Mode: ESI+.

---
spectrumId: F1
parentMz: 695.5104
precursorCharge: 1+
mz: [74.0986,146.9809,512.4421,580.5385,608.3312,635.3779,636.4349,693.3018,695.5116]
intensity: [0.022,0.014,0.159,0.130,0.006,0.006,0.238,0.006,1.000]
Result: Lipid SM 32:2;O2 (C37H73N2O6P, [M+Na]+); chains and positions are not fixed. (p = 0.96). RT = 4.5 min.
Assigned peaks: 512.4421: C32H59NNaO2+ | 636.4349: C34H64NNaO6P+ | 695.5116: precursor

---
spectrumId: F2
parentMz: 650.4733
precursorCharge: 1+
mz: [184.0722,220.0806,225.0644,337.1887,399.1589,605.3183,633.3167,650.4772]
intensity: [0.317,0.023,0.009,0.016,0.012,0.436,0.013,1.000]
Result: phosphatidylcholine; PC 26:0; C34H68NO8P; [M+H]+. RT = 4.5 min.
Assigned peaks: 184.0722: C5H15NO4P+ | 650.4772: precursor

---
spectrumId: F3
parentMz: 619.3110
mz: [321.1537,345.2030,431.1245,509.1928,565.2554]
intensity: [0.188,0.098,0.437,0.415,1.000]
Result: Not annotated. RT = 4.7 min

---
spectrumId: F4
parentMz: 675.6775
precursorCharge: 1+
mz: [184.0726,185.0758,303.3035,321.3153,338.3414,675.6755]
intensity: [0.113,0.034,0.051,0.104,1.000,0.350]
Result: The ion is C44H87N2O2+. Likely class: Fatty Acyls. (p = 0.98). RT = 4.5 min.
Assigned peaks: 303.3035: C22H39+ | 321.3153: C22H41O+ | 338.3414: C22H44NO+ | 675.6755: precursor

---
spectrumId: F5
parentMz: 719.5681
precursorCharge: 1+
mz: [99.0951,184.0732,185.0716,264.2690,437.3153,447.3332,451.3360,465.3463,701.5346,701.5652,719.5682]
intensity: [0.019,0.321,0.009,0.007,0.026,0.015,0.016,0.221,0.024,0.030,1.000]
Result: C39H80N2O7P+; most likely C39H79N2O7P as [M+H]+. No structure assigned. (p = 0.90). RT = 4.9 min.
Assigned peaks: 184.0732: C5H15NO4P+ | 437.3153: C21H46N2O5P+ | 465.3463: C23H50N2O5P+ | 719.5682: precursor

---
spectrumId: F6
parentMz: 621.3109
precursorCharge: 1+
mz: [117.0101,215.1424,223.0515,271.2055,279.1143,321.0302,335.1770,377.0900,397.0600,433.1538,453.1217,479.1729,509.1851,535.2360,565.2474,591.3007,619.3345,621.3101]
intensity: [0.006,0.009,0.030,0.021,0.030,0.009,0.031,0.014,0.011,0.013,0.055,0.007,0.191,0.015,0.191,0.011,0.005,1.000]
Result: C33H51O7P2+; most likely C33H50O7P2 as [M+H]+. No structure assigned. Likely class: Benzene and substituted derivatives. (p = 0.91). RT = 4.9 min.
Structure candidates for C33H50O7P2 [M+H]+, most likely first: CC(C)(C)c1ccc(OP2OCC3(CO2)COP(=O)(Oc2ccc(C(C)(C)C)cc2C(C)(C)C)OC3)c(C(C)(C)C)c1, p=0.30 | CC(C)(C)c1ccc(OP2(=O)OCC3(CO2)COP(=O)(c2ccc(C(C)(C)C)cc2C(C)(C)C)OC3)c(C(C)(C)C)c1 (in silico), p=0.04 | other, p=0.66
Assigned peaks: 215.1424: C15H19O+ | 223.0515: C11H12O3P+ | 271.2055: C19H27O+ | 279.1143: C15H20O3P+ | 335.1770: C19H28O3P+ | 377.0900: C15H23O7P2+ | 397.0600: C17H19O7P2+ | 433.1538: C19H31O7P2+ | 453.1217: C21H27O7P2+ | 509.1851: C25H35O7P2+ | 535.2360: C28H41O6P2+ | 565.2474: C29H43O7P2+ | 591.3007: C32H49O6P2+ | 621.3101: precursor

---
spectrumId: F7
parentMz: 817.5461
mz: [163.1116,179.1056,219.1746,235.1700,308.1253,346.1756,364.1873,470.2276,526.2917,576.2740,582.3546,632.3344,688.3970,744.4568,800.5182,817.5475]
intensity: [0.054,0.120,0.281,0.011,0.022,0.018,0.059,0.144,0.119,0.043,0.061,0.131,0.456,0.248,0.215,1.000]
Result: Unassigned. RT = 5.0 min

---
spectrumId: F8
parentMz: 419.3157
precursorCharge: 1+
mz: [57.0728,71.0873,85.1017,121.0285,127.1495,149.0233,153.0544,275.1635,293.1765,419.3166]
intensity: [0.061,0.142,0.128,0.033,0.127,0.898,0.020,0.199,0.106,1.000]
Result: The ion is C26H43O4+. Likely class: Benzene and substituted derivatives. (p = 0.99). RT = 4.8 min.
Assigned peaks: 85.1017: C6H13+ | 149.0233: C8H5O3+ | 275.1635: C17H23O3+ | 419.3166: precursor

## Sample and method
Run type: pooled QC
Method: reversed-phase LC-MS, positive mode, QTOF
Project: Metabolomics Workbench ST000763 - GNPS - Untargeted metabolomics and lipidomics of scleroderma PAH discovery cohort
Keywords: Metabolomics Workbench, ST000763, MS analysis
